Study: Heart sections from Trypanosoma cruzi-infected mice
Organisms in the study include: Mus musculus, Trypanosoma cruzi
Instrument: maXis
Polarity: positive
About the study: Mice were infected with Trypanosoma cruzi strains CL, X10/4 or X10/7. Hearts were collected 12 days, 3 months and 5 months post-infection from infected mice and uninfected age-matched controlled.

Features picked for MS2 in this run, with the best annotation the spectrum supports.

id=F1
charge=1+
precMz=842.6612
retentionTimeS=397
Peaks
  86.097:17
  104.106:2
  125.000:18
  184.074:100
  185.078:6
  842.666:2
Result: [M+H]+ of PC 40:2, C48H92NO8P (rule-based lipid annotation).
Assigned peaks: 842.666 C48H93NO8P+ (precursor) | 86.097 C5H12N+

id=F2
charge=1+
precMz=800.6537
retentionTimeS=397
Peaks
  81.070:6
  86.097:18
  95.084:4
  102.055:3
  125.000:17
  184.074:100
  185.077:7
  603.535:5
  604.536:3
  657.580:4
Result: ether phosphatidylcholine; PC O-38:2; C46H90NO7P; [M+H]+.
Assigned peaks: 603.535 C39H71O4+ | 86.097 C5H12N+ | 81.070 C6H9+

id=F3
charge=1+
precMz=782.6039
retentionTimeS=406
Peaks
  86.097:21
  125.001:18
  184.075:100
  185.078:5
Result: Ion formula probably C45H85NO7P+. Estimated probability 0.85.
Assigned peaks: 86.097 C5H12N+

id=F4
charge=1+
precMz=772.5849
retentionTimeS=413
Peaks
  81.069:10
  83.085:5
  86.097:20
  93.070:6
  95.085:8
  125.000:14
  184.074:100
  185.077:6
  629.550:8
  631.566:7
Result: Ion formula C43H83NO8P+; adduct and structure open. Estimated probability 0.99.
Assigned peaks: 631.566 C41H75O4+ | 629.550 C41H73O4+ | 95.085 C7H11+ | 93.070 C7H9+ | 86.097 C5H12N+ | 83.085 C6H11+ | 81.069 C6H9+

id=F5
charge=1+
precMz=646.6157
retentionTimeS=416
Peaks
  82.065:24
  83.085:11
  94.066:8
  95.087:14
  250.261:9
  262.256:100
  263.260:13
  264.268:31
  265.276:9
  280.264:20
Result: Ion C42H80NO3+, likely [M+H]+ of C42H79NO3; structure open. Estimated probability 0.94.
Assigned peaks: 280.264 C18H34NO+ | 264.268 C18H34N+ | 262.256 C18H32N+ | 95.087 C7H11+ | 94.066 C6H8N+ | 83.085 C6H11+ | 82.065 C5H8N+

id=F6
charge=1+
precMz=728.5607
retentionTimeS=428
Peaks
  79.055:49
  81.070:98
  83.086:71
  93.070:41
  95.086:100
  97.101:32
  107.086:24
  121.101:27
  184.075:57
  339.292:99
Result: Ion formula C41H79NO7P+; adduct and structure open. Estimated probability 1.00.
Assigned peaks: 339.292 C21H39O3+ | 121.101 C9H13+ | 107.086 C8H11+ | 97.101 C7H13+ | 95.086 C7H11+ | 93.070 C7H9+ | 83.086 C6H11+ | 81.070 C6H9+ | 79.055 C6H7+

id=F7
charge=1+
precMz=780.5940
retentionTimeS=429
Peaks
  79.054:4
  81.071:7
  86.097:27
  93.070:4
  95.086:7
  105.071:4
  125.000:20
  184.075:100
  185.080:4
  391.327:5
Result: Ion formula probably C45H83NO7P+. Estimated probability 0.88.
Assigned peaks: 95.086 C7H11+ | 93.070 C7H9+ | 86.097 C5H12N+ | 81.071 C6H9+ | 79.054 C6H7+

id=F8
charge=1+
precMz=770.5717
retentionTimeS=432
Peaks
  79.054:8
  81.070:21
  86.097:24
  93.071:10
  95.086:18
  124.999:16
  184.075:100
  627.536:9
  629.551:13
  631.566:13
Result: Ion formula C43H81NO8P+; adduct and structure open. Class: Glycerophospholipids. Estimated probability 0.99.
Assigned peaks: 629.551 C41H73O4+ | 627.536 C41H71O4+ | 95.086 C7H11+ | 93.071 C7H9+ | 86.097 C5H12N+ | 81.070 C6H9+ | 79.054 C6H7+

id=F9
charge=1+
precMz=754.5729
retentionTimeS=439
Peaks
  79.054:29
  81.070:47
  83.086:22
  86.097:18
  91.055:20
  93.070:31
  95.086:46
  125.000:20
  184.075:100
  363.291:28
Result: Ion formula C43H81NO7P+; adduct and structure open. Estimated probability 1.00.
Assigned peaks: 363.291 C23H39O3+ | 95.086 C7H11+ | 93.070 C7H9+ | 91.055 C7H7+ | 86.097 C5H12N+ | 83.086 C6H11+ | 81.070 C6H9+ | 79.054 C6H7+

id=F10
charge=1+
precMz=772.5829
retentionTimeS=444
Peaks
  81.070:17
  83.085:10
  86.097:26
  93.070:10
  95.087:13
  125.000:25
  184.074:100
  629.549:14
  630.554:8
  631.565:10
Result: Ion formula C43H83NO8P+; adduct and structure open. Estimated probability 0.99.
Assigned peaks: 631.565 C41H75O4+ | 95.087 C7H11+ | 93.070 C7H9+ | 86.097 C5H12N+ | 83.085 C6H11+ | 81.070 C6H9+

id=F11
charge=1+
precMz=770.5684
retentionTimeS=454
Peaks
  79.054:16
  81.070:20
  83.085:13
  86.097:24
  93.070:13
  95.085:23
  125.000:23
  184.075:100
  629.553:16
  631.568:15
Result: Ion formula C43H81NO8P+; adduct and structure open. Estimated probability 0.99.
Assigned peaks: 631.568 C41H75O4+ | 629.553 C41H73O4+ | 95.085 C7H11+ | 93.070 C7H9+ | 86.097 C5H12N+ | 83.085 C6H11+ | 81.070 C6H9+ | 79.054 C6H7+

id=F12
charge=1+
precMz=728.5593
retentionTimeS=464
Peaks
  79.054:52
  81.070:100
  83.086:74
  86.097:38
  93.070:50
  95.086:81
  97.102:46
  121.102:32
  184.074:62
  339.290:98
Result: Ion formula C41H79NO7P+; adduct and structure open. Estimated probability 0.98.
Assigned peaks: 339.290 C21H39O3+ | 121.102 C9H13+ | 97.102 C7H13+ | 95.086 C7H11+ | 93.070 C7H9+ | 86.097 C5H12N+ | 83.086 C6H11+ | 81.070 C6H9+ | 79.054 C6H7+

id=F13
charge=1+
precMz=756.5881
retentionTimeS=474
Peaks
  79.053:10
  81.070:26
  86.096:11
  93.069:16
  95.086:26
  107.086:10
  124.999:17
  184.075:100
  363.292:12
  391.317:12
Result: Precursor ion composition C43H83NO7P+; no structure assigned.
Assigned peaks: 363.292 C23H39O3+ | 107.086 C8H11+ | 95.086 C7H11+ | 93.069 C7H9+ | 86.096 C5H12N+ | 81.070 C6H9+ | 79.053 C6H7+

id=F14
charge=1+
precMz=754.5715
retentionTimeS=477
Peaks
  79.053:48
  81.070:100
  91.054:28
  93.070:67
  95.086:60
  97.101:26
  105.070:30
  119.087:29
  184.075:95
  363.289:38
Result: Ion formula C43H81NO7P+; adduct and structure open. Estimated probability 0.99.
Assigned peaks: 363.289 C23H39O3+ | 119.087 C9H11+ | 105.070 C8H9+ | 97.101 C7H13+ | 95.086 C7H11+ | 93.070 C7H9+ | 91.054 C7H7+ | 81.070 C6H9+ | 79.053 C6H7+

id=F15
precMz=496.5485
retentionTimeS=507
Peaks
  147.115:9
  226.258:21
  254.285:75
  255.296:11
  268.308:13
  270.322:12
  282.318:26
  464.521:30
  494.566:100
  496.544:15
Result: No annotation.

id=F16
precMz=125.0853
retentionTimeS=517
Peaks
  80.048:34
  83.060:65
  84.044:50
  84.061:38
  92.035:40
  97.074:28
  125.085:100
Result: Not annotated.

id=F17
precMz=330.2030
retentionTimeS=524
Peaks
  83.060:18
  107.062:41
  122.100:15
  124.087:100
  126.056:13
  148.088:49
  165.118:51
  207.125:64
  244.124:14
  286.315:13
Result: No annotation.

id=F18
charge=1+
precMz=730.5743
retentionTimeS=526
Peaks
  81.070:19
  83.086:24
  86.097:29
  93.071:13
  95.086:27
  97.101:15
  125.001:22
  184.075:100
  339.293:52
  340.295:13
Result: Ion formula C41H81NO7P+; adduct and structure open. Estimated probability 0.99.
Assigned peaks: 97.101 C7H13+ | 95.086 C7H11+ | 93.071 C7H9+ | 86.097 C5H12N+ | 83.086 C6H11+ | 81.070 C6H9+
